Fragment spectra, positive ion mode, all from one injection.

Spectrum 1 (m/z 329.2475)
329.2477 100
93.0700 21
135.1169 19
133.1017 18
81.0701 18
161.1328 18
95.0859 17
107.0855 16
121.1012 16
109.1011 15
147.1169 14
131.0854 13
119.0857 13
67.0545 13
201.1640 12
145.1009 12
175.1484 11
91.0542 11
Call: Composition C22H33O2+; not identified further. (p = 1.00). Elutes at 7.6 min.
Peaks: 67.0545: C5H7+ | 81.0701: C6H9+ | 91.0542: C7H7+ | 93.0700: C7H9+ | 95.0859: C7H11+ | 107.0855: C8H11+ | 109.1011: C8H13+ | 119.0857: C9H11+ | 121.1012: C9H13+ | 131.0854: C10H11+ | 133.1017: C10H13+ | 135.1169: C10H15+ | 145.1009: C11H13+ | 147.1169: C11H15+ | 161.1328: C12H17+ | 175.1484: C13H19+ | 201.1640: C15H21+ | 329.2477: C22H33O2+ (precursor)

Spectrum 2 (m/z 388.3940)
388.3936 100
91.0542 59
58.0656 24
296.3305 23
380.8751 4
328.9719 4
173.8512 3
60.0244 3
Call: N-Benzyldimethylstearyl ammonium, CCCCCCCCCCCCCCCCCC[N+](C)(C)Cc1ccccc1 or a close isomer (C27H50N, [M]+). (p = 0.97). Elutes at 7.6 min.
Peaks: 58.0656: C3H8N+ | 91.0542: C7H7+ | 296.3305: C20H42N+ | 388.3936: C27H50N+ (precursor)
Chance of each structure for C27H50N [M]+: N-Benzyldimethylstearyl ammonium, CCCCCCCCCCCCCCCCCC[N+](C)(C)Cc1ccccc1 (0.97) | other (0.03)

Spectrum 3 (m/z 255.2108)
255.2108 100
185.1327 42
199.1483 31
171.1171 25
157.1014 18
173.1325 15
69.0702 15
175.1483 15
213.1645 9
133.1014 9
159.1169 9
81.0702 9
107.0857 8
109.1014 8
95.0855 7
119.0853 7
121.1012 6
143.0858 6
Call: Composition C19H27+; not identified further. (p = 0.99). Elutes at 7.6 min.
Peaks: 69.0702: C5H9+ | 81.0702: C6H9+ | 95.0855: C7H11+ | 107.0857: C8H11+ | 109.1014: C8H13+ | 119.0853: C9H11+ | 121.1012: C9H13+ | 133.1014: C10H13+ | 143.0858: C11H11+ | 157.1014: C12H13+ | 159.1169: C12H15+ | 171.1171: C13H15+ | 173.1325: C13H17+ | 175.1483: C13H19+ | 185.1327: C14H17+ | 199.1483: C15H19+ | 213.1645: C16H21+ | 255.2108: C19H27+ (precursor)

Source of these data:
Organism: Mus musculus
MS platform: Q Exactive
Method: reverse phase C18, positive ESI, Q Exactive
Extract: methanol-water (1:1)
Title: ABX 3D Mouse Plates 1-16
Keywords: 3DMouse
